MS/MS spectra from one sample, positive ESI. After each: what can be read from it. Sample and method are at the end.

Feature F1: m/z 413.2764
70.0658 | 630 [C4H8N+] / 71.0667 | 19 / 86.0966 | 153 [C5H12N+] / 88.0391 | 18 / 127.0822 | 10 / 157.1346 | 79 / 158.1350 | 13 / 169.0972 | 46 [C8H13N2O2+] / 185.1250 | 26 / 203.0341 | 17 / 211.1463 | 14 / 223.0508 | 13 / 227.1028 | 15 / 229.1544 | 1000 [C11H21N2O3+] / 229.9933 | 18 / 230.1589 | 57 / 254.1847 | 19 / 269.1854 | 12 / 273.0901 | 10 / 321.1871 | 13 / 354.9667 | 11 / 408.2342 | 11
-> C20H37N4O5+; most likely C20H36N4O5 as [M+H]+. No structure assigned. Likely class: Polypeptides. Confidence 0.98.

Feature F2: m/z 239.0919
43.0184 | 28 [C2H3O+] / 55.0183 | 91 [C3H3O+] / 69.0338 | 29 / 79.0544 | 30 [C6H7+] / 91.0541 | 47 [C7H7+] / 93.0700 | 39 [C7H9+] / 105.0696 | 50 [C8H9+] / 107.0854 | 19 [C8H11+] / 119.0484 | 30 [C8H7O+] / 119.0852 | 34 [C9H11+] / 133.0647 | 58 [C9H9O+] / 147.0804 | 67 [C10H11O+ (C2H4O4 lost)] / 149.0959 | 28 [C10H13O+ (C2H2O4 lost)] / 151.0383 | 27 / 161.0595 | 36 [C10H9O2+ (C2H6O3 lost)] / 165.0546 | 176 / 175.0750 | 72 [C11H11O2+ (CH2O2 + H2O lost)] / 178.0627 | 19 / 179.0703 | 806 [C10H11O3+ (C2H4O2 lost)] / 193.0860 | 1000 [C11H13O3+ (CH2O2 lost)] / 203.0701 | 29 / 221.0800 | 32 [C12H13O4+ (H2O lost)]
-> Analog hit: 7,8-dihydroxy-3,5,7-trimethyl-8H-isochromen-6-one | CC1=CC2=C(C)C(=O)C(C)(O)C(O)C2=CO1 | [M+H]+ | delta +15.9949 | +O. Formula C12H14O5, [M+H]+. Treat the relationship as a lead only.

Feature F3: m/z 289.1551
42.0343 | 113 [C2H4N+] / 86.0984 | 37 / 88.0394 | 1000 [C3H6NO2+] / 98.0961 | 95 [C6H12N+] / 116.1065 | 54 [C6H14NO+] / 130.0656 | 539 [C9H8N+] / 144.0809 | 32 / 144.1030 | 186 / 157.0742 | 39 / 158.0578 | 34 / 163.0192 | 38 / 166.8764 | 44 / 167.0505 | 43 / 169.0752 | 65 [C11H9N2+] / 186.1274 | 839 [C13H16N+] / 201.8415 | 36 / 225.1390 | 35 / 227.0700 | 42 / 243.1489 | 236 [C15H19N2O+ (CH2O2 lost)] / 271.1438 | 393 [C16H19N2O2+ (H2O lost)] / 272.1501 | 35 / 289.1539 | 34 [precursor]
-> C16H21N2O3+; most likely C16H20N2O3 as [M+H]+. No structure assigned. Confidence 0.97.
Structure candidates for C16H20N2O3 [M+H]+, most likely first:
  CC(C)CC(NCC(=O)c1c[nH]c2ccccc12)C(=O)O (in silico) (17%)
  something else (83%)

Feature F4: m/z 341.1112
69.0687 | 32 / 70.0636 | 47 / 111.0786 | 64 [C5H12NaO+] / 146.9864 | 35 / 160.0572 | 122 [C4H11NNaO4+] / 184.9199 | 41 / 189.0532 | 34 / 203.0537 | 31 / 204.0582 | 140 / 210.0450 | 32 / 250.8170 | 33 / 256.0771 | 31 / 279.1084 | 519 / 279.1517 | 44 / 293.0039 | 35 / 294.8579 | 47 / 295.8719 | 39 / 297.0953 | 61 / 297.1273 | 40 / 323.1000 | 1000 [C16H16N2NaO4+ (H2O lost)] / 324.0781 | 57 / 341.1103 | 632 [precursor]
-> C16H18N2NaO5+; most likely C16H18N2O5 as [M+Na]+. No structure assigned. This ion alone may not settle the call. Confidence 0.92.

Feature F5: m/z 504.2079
110.0714 | 33 / 127.0740 | 36 / 153.0532 | 41 / 161.0610 | 18 / 185.0814 | 144 [C9H13O4+] / 197.0801 | 1000 [C10H13O4+] / 198.0655 | 20 / 198.0840 | 28 / 211.0976 | 33 / 213.1229 | 34 / 219.0321 | 20 / 233.1170 | 22 / 243.1000 | 19 / 261.1098 | 50 / 262.1111 | 22 / 293.1369 | 351 / 294.1385 | 25 / 306.9735 | 19 / 321.1361 | 36 / 343.0276 | 19 / 387.1934 | 23 / 423.1664 | 29
-> C22H34NO12+; most likely C22H30O12 as [M+NH4]+. No structure assigned. Confidence 0.95.

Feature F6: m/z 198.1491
41.0399 | 164 / 43.0541 | 175 [C3H7+] / 55.0194 | 74 / 55.0550 | 286 [C4H7+] / 57.0697 | 276 [C4H9+] / 69.0702 | 1000 [C5H9+] / 79.0532 | 95 [C6H7+] / 81.0701 | 129 [C6H9+] / 83.0485 | 96 [C5H7O+] / 83.0858 | 140 [C6H11+] / 85.1018 | 79 [C6H13+] / 86.0594 | 78 [C4H8NO+] / 93.0708 | 273 [C7H9+] / 95.0852 | 111 [C7H11+] / 100.0762 | 148 [C5H10NO+ (C6H10O lost)] / 107.0866 | 250 / 108.9746 | 98 / 109.1000 | 74 / 135.1169 | 319 [C10H15+ (CH5NO2 lost)] / 152.1428 | 106 [C10H18N+ (CH2O2 lost)] / 152.9205 | 80 / 163.1087 | 83
-> Ion formula C11H20NO2+; adduct and structure open. Confidence 0.99.
Structure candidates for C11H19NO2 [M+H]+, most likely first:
  azacyclododecane-2,12-dione, O=C1CCCCCCCCCC(=O)N1 (13%)
  something else (87%)

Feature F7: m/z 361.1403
120.0809 | 105 [C8H10N+] / 136.0762 | 74 [C8H10NO+] / 149.0698 | 90 / 150.0910 | 172 [C9H12NO+] / 168.0995 | 80 / 178.0844 | 84 / 182.0816 | 53 [C9H12NO3+] / 214.0520 | 70 / 227.1169 | 142 [C14H15N2O+] / 255.1128 | 324 [C15H15N2O2+] / 273.1235 | 1000 [C15H17N2O3+ (C3H4O3 lost)] / 283.1082 | 435 [C16H15N2O3+ (C2H6O3 lost)] / 287.1394 | 72 [C16H19N2O3+ (C2H2O3 lost)] / 297.1230 | 62 [C17H17N2O3+ (CH2O2 + H2O lost)] / 298.1556 | 128 / 301.1167 | 517 / 302.1193 | 70 / 315.1329 | 87 [C17H19N2O4+ (CH2O2 lost)] / 325.1236 | 54 / 333.1445 | 246 [C17H21N2O5+ (CO lost)] / 343.1276 | 89 [C18H19N2O5+ (H2O lost)] / 361.1380 | 122 [precursor]
-> C18H21N2O6+; most likely C18H20N2O6 as [M+H]+. No structure assigned. Confidence 0.92.
Structure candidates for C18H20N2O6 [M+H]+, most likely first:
  CC1=C(CCC(=O)O)C(=Cc2[nH]c(C=O)c(C)c2CCC(=O)O)NC1=O (in silico) (9%)
  Cc1c(-c2[nH]c(C=O)c(CCC(=O)O)c2C)[nH]c(C=O)c1CCC(=O)O (in silico) (3%)
  Cc1c(C=O)[nH]c(-c2[nH]c(C=O)c(C)c2CCC(=O)O)c1CCC(=O)O (in silico) (3%)
  something else (85%)

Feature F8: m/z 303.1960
81.0700 | 414 [C6H9+] / 91.0536 | 117 [C7H7+] / 93.0684 | 234 / 95.0868 | 179 / 105.0692 | 269 [C8H9+] / 117.0692 | 570 [C9H9+] / 119.0852 | 109 [C9H11+] / 121.1009 | 112 [C9H13+] / 143.0848 | 192 [C11H11+] / 157.0996 | 179 / 159.1162 | 623 [C12H15+] / 161.1312 | 173 / 183.1143 | 109 / 197.1320 | 204 [C15H17+] / 199.1474 | 864 [C15H19+] / 209.1331 | 193 [C16H17+ (C3H10O3 lost)] / 227.1416 | 415 / 229.1248 | 114 / 239.1795 | 947 [C18H23+ (CH2O2 + H2O lost)] / 257.1315 | 127 / 257.1903 | 1000 [C18H25O+ (CH2O2 lost)] / 285.1821 | 402
-> Ion formula C19H27O3+; adduct and structure open. Confidence 1.00.

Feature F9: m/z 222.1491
43.0536 | 183 [C3H7+] / 53.0390 | 397 [C4H5+] / 58.0663 | 408 / 91.0519 | 72 / 99.9394 | 106 / 105.0690 | 176 [C8H9+] / 107.0474 | 210 / 117.0692 | 655 [C9H9+] / 131.0854 | 453 [C10H11+ (C3H9NO2 lost)] / 135.0419 | 293 / 135.0772 | 519 / 149.1080 | 183 / 150.1294 | 182 / 159.0821 | 254 / 159.1169 | 1000 [C12H15+ (CH5NO2 lost)] / 163.0745 | 708 [C10H11O2+ (C3H9N lost)] / 166.9096 | 100 / 177.0885 | 358 / 190.8512 | 114 / 193.8033 | 131 / 204.1028 | 358 / 205.1252 | 97
-> Ion formula C13H20NO2+; adduct and structure open. Confidence 0.99.

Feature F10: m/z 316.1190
60.0814 | 111 [C3H10N+] / 73.0285 | 25 / 85.0285 | 460 [C4H5O2+] / 97.0972 | 26 / 115.0530 | 85 / 120.9678 | 25 / 129.0703 | 31 / 134.0685 | 31 / 143.0500 | 48 / 144.1023 | 47 / 154.0145 | 24 / 159.0422 | 60 / 163.1099 | 32 / 171.0436 | 72 [C11H7O2+] / 173.0568 | 65 / 201.0544 | 1000 [C12H9O3+] / 202.0597 | 52 / 226.8044 | 22 / 227.7838 | 25 / 235.8958 | 21 / 257.1288 | 28 / 257.1730 | 108
-> Ion formula C17H18NO5+; adduct and structure open. Confidence 1.00.
Structure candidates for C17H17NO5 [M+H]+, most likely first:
  O=C(O)C1CCCN1C(=O)C=CC=Cc1ccc2c(c1)OCO2 (in silico) (9%)
  O=C(C=CC=Cc1ccc2c(c1)OCO2)N1CCCC(O)C1=O (in silico) (3%)
  something else (88%)

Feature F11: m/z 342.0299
51.9402 | 25 / 76.0363 | 22 / 83.0869 | 26 / 86.0301 | 25 / 98.9365 | 26 / 171.1010 | 52 / 192.0622 | 28 / 197.0833 | 22 / 225.0795 | 23 / 230.0357 | 42 [C13H9ClNO+] / 232.0516 | 136 [C13H11ClNO+] / 245.0233 | 28 / 246.0305 | 57 [C13H9ClNO2+ (C2H5ClO2 lost)] / 260.0467 | 727 [C14H11ClNO2+ (CH3ClO2 lost)] / 261.0549 | 1000 [C14H12ClNO2+•] / 264.7943 | 22 / 265.0005 | 31 / 267.0332 | 21 / 281.1309 | 24 / 283.0580 | 21 / 296.0248 | 28 / 324.0092 | 21
-> C15H14Cl2NO4+; most likely C15H13Cl2NO4 as [M+H]+. No structure assigned. Likely class: Benzene and substituted derivatives. Confidence 0.95.
Structure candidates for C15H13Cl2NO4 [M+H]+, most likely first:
  3'-hydroxy-4'-methoxydiclofenac, COc1cc(Cl)c(Nc2ccccc2CC(=O)O)c(Cl)c1O (25%)
  COc1cc(Cl)c(Nc2ccc(O)cc2CC(=O)O)c(Cl)c1 (in silico) (6%)
  COc1ccc(Nc2c(Cl)cc(O)cc2Cl)c(CC(=O)O)c1 (in silico) (5%)
  something else (64%)

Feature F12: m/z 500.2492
62.9814 | 41 / 109.1005 | 46 [C8H13+] / 123.1173 | 55 [C9H15+] / 141.0167 | 261 / 151.0757 | 661 [C9H11O2+] / 151.1141 | 39 / 163.0747 | 573 [C10H11O2+] / 175.0721 | 57 / 191.1072 | 419 [C12H15O2+] / 193.0856 | 158 [C11H13O3+] / 217.0853 | 74 [C13H13O3+] / 253.1926 | 57 / 289.1801 | 1000 [C18H25O3+] / 291.0876 | 146 / 307.1896 | 71 [C18H27O4+] / 324.1536 | 48 / 325.1733 | 41 / 331.1909 | 43 [C20H27O4+] / 364.9593 | 50 / 372.1905 | 35 / 384.2118 | 42 / 432.1127 | 39
-> C24H38NO10+; most likely C24H34O10 as [M+NH4]+. No structure assigned. Confidence 0.93.

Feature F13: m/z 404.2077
43.0155 | 12 / 57.0306 | 22 / 61.0258 | 19 / 69.0303 | 125 / 71.0459 | 12 / 81.0298 | 18 / 83.0455 | 34 / 85.0251 | 20 / 93.0660 | 27 [C2H9N2O2+] / 103.0350 | 11 / 105.0661 | 1000 [C3H9N2O2+] / 106.0695 | 25 / 111.0404 | 56 / 119.0447 | 15 / 121.0608 | 526 / 122.0636 | 14 / 129.0505 | 93 / 147.0603 | 59 / 267.1175 | 29
-> [M+H-H2O]+ of Prazobind (C23H27N5O3); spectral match. COc1cc2nc(N3CCN(C(=O)C4=CC5C=CC4CC5)CC3)nc(N)c2cc1OC. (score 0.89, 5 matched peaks).

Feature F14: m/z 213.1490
41.0381 | 72 [C3H5+] / 43.0549 | 315 [C3H7+] / 55.0177 | 71 [C3H3O+] / 55.0544 | 632 [C4H7+] / 57.0708 | 340 [C4H9+] / 67.0547 | 155 [C5H7+] / 68.9808 | 89 / 69.0699 | 1000 [C5H9+] / 72.9375 | 127 / 79.0536 | 320 [C6H7+] / 81.0696 | 721 [C6H9+] / 82.9428 | 96 / 83.0858 | 457 [C6H11+] / 85.0995 | 85 / 93.0703 | 221 [C7H9+] / 95.0842 | 150 / 97.0661 | 199 / 107.0853 | 217 [C8H11+] / 109.1008 | 209 [C8H13+] / 111.0775 | 95 / 125.0947 | 78 / 164.9724 | 89
-> Ion formula C12H21O3+; adduct and structure open. Confidence 1.00.

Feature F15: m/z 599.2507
68.0489 | 9 / 186.0778 | 7 / 266.1017 | 7 / 273.1197 | 6 / 285.1213 | 14 / 297.1230 | 99 [C17H17N2O3+] / 299.1391 | 22 [C17H19N2O3+] / 313.1190 | 43 / 314.1130 | 8 / 315.1326 | 9 / 339.1837 | 7 / 424.7509 | 8 / 443.0909 | 6 / 459.1702 | 6 / 464.1840 | 6 / 508.2182 | 8 / 553.2443 | 14 / 555.2631 | 11 / 571.2485 | 11 / 581.2386 | 350 [C33H33N4O6+ (H2O lost)] / 582.2421 | 92 / 599.2495 | 1000 [precursor]
-> C33H35N4O7+; most likely C33H34N4O7 as [M+H]+. No structure assigned. Likely class: Tetrapyrroles and derivatives. Confidence 0.90.

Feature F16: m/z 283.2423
55.0547 | 329 [C4H7+] / 71.0858 | 192 [C5H11+] / 81.0696 | 829 [C6H9+] / 83.0853 | 502 [C6H11+] / 85.0273 | 170 / 95.0858 | 425 [C7H11+] / 97.1009 | 460 [C7H13+] / 107.0850 | 203 [C8H11+] / 109.1011 | 287 [C8H13+] / 123.1152 | 221 / 131.0857 | 195 [C10H11+] / 133.1008 | 385 [C10H13+] / 145.0998 | 469 / 147.1153 | 314 / 159.1162 | 1000 [C12H15+] / 160.1225 | 225 / 173.1326 | 472 [C13H17+] / 187.1469 | 264 / 189.1637 | 180 [C14H21+ (C7H10 lost)] / 201.1631 | 355 [C15H21+ (C6H10 lost)] / 213.1617 | 216 / 283.2425 | 619 [precursor]
-> Ion formula C21H31+; adduct and structure open. Confidence 0.95.
Structure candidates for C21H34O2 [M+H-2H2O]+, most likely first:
  C=CC1CCC2C3C(O)CC4CC(O)CCC4(C)C3CCC12C (15%)
  C=CC1CCC2C3CCC4CC(O)CCC4(C)C3CC(O)C12C (9%)
  something else (76%)

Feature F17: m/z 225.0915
51.0232 | 31 / 55.0545 | 138 [C4H7+] / 57.0694 | 70 / 67.0537 | 51 [C5H7+] / 69.0695 | 66 / 77.0383 | 259 [C6H5+] / 81.0702 | 111 / 84.9356 | 30 / 91.0530 | 61 / 105.0334 | 1000 [C7H5O+] / 105.0672 | 39 / 119.0479 | 32 / 152.0654 | 51 / 161.0951 | 40 / 165.0696 | 258 [C13H9+ (C2H4O2 lost)] / 166.0780 | 33 / 194.0724 | 47 / 197.0947 | 640 / 198.1009 | 39 / 206.9005 | 37 / 210.0659 | 42 / 225.0944 | 30
-> Ion formula C15H13O2+; adduct and structure open. Confidence 1.00.

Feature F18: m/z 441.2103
55.0549 | 22 / 102.0549 | 21 / 115.0727 | 15 / 121.0987 | 27 / 123.0423 | 18 / 137.0490 | 16 / 142.9345 | 19 / 147.8537 | 14 / 189.1632 | 18 / 199.0203 | 118 [C6H8NaO6+] / 200.0187 | 33 / 204.1410 | 18 / 217.0318 | 180 [C6H10NaO7+] / 217.0678 | 23 / 247.1659 | 445 [C14H24NaO2+] / 248.1544 | 36 / 265.1771 | 1000 [C14H26NaO3+] / 266.1831 | 72 / 277.1405 | 15 / 307.1741 | 14 / 310.0769 | 25 / 441.2097 | 63 [precursor]
-> C20H34NaO9+; most likely C20H34O9 as [M+Na]+. No structure assigned. Confidence 0.94.

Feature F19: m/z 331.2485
43.0547 | 801 [C3H7+] / 57.0693 | 316 [C4H9+] / 67.0543 | 329 [C5H7+] / 69.0705 | 285 [C5H9+] / 81.0694 | 277 [C6H9+] / 85.1008 | 972 [C6H13+] / 95.0854 | 812 [C7H11+] / 97.1015 | 317 [C7H13+] / 105.0688 | 273 / 113.0955 | 1000 [C7H13O+] / 121.1007 | 555 [C9H13+] / 125.0966 | 396 [C8H13O+] / 135.1157 | 288 [C10H15+] / 139.1109 | 358 [C9H15O+] / 141.1277 | 262 [C9H17O+] / 165.1276 | 384 [C11H17O+] / 171.1014 | 383 [C9H15O3+] / 171.1148 | 258 / 185.1176 | 426 [C10H17O3+] / 211.1312 | 245 / 277.2145 | 667 / 295.2264 | 479 [C18H31O3+ (2 H2O lost)]
-> C18H35O5+; most likely C18H34O5 as [M+H]+. No structure assigned. Likely class: Fatty Acyls. Confidence 0.95.

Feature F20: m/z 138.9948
41.0389 | 10 / 56.9349 | 12 / 74.0156 | 12 / 75.0235 | 214 / 84.9825 | 21 / 93.0711 | 12 / 96.9371 | 12 / 110.9996 | 1000 [C6H4Cl+ (CO lost)] / 121.0279 | 13 / 138.9945 | 100 [precursor]
-> Ion formula C7H4ClO+; adduct and structure open. Possibly formed in the source. Confidence 0.96.

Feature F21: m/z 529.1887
191.1056 | 46 / 193.1221 | 34 / 215.0524 | 14 / 263.0725 | 123 [C15H8FN4+] / 278.0587 | 17 / 279.0664 | 45 / 280.0731 | 31 / 281.0466 | 17 / 296.0714 | 40 / 297.0733 | 19 / 413.1044 | 35 / 425.1768 | 100 [C21H21F2N7O+•] / 437.2164 | 72 / 467.1881 | 156 [C20H23N10O4+ (C2F2 lost)] / 468.1907 | 18 / 469.1662 | 1000 / 470.1690 | 132 / 479.2243 | 17 / 485.1974 | 44 [C21H23F2N10O2+ (CO2 lost)] / 497.2355 | 34 / 511.1768 | 171 [C22H21F2N10O3+ (H2O lost)] / 512.1765 | 23
-> Precursor ion composition C22H23F2N10O4+; no structure assigned.

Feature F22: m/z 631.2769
255.1126 | 77 [C15H15N2O2+] / 287.1370 | 48 / 295.1071 | 176 [C17H15N2O3+] / 299.1385 | 1000 [C17H19N2O3+] / 300.1432 | 102 / 301.1165 | 171 / 329.1513 | 38 / 462.2021 | 433 [C26H28N3O5+] / 476.1790 | 307 / 477.1829 | 74 / 478.1960 | 96 [C26H28N3O6+] / 480.2101 | 127 / 492.2114 | 48 [C27H30N3O6+] / 493.2187 | 66 / 494.2263 | 408 / 495.2292 | 39 / 537.2451 | 40 / 581.2385 | 382 [C33H33N4O6+ (CH6O2 lost)] / 582.2411 | 53 / 599.2486 | 596 [C33H35N4O7+ (CH4O lost)] / 600.2516 | 80 / 613.2576 | 108
-> C34H39N4O8+; most likely C34H38N4O8 as [M+H]+. No structure assigned. Likely class: Tetrapyrroles and derivatives. Confidence 0.95.

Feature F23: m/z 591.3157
161.1338 | 17 / 162.9992 | 36 [C6H4NaO4+] / 181.0103 | 87 [C6H6NaO5+] / 198.9923 | 10 / 199.0207 | 1000 [C6H8NaO6+] / 200.0249 | 17 / 230.2498 | 10 / 230.9556 | 12 / 397.1802 | 10 / 397.3073 | 10 / 414.2629 | 14 / 415.2802 | 213 [C24H40NaO4+] / 416.2823 | 63 / 551.1755 | 12 / 591.3137 | 278 [precursor]
-> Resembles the [M+Na]+ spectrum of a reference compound (CC(CC(=O)O)C1CCC2C3C(O)CC4CC(OC5OC(C(=O)O)C(O)C(O)C5O)CCC4(C)C3CCC12C, m/z 577.2983); the precursor differs by +CH2. Likely C30H48O10, observed as [M+Na]+. The scaffold is a hypothesis. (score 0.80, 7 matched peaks).

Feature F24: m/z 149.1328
41.0391 | 434 [C3H5+] / 43.0545 | 357 [C3H7+] / 55.0542 | 300 [C4H7+ (C7H10 lost)] / 57.0697 | 69 [C4H9+ (C7H8 lost)] / 65.0388 | 110 [C5H5+ (C6H12 lost)] / 69.0702 | 150 [C5H9+ (C6H8 lost)] / 77.0390 | 375 [C6H5+ (C5H12 lost)] / 79.0548 | 399 [C6H7+ (C5H10 lost)] / 80.0493 | 70 / 81.0693 | 111 [C6H9+ (C5H8 lost)] / 91.0540 | 629 [C7H7+ (C4H10 lost)] / 93.0692 | 485 [C7H9+ (C4H8 lost)] / 105.0341 | 71 / 105.0699 | 1000 [C8H9+ (C3H8 lost)] / 106.0756 | 101 / 107.0852 | 514 [C8H11+ (C3H6 lost)] / 118.0779 | 72 / 119.0861 | 463 [C9H11+ (C2H6 lost)] / 121.1011 | 466 [C9H13+ (C2H4 lost)] / 133.1006 | 192 [C10H13+ (CH4 lost)] / 134.1088 | 340 [C10H14+•] / 149.1326 | 106 [precursor]
-> Ion formula C11H17+; adduct and structure open. Confidence 1.00.

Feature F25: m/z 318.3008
43.0544 | 28 [C3H7+] / 44.0499 | 24 [C2H6N+] / 56.0499 | 88 [C3H6N+] / 57.0700 | 33 [C4H9+] / 58.0656 | 75 [C3H8N+] / 60.0447 | 33 [C2H6NO+] / 68.0497 | 18 / 71.0859 | 52 [C5H11+] / 74.0602 | 148 [C3H8NO+] / 85.1010 | 9 / 86.0597 | 33 [C4H8NO+] / 88.0759 | 52 [C4H10NO+] / 96.0878 | 8 / 104.0697 | 13 / 118.0856 | 29 [C5H12NO2+] / 122.0808 | 146 [C4H12NO3+] / 256.9949 | 8 / 270.2786 | 462 [C17H36NO+ (CH4O2 lost)] / 271.2812 | 12 / 276.1223 | 8 / 300.2894 | 40 [C18H38NO2+ (H2O lost)] / 318.2999 | 1000 [precursor]
-> Ion formula C18H40NO3+; adduct and structure open. Likely class: Organonitrogen compounds. Confidence 0.98.

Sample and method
Species: Homo sapiens
Acquired on: 6545 Q-TOF LC/MS
Dose: 40 uL injection
Data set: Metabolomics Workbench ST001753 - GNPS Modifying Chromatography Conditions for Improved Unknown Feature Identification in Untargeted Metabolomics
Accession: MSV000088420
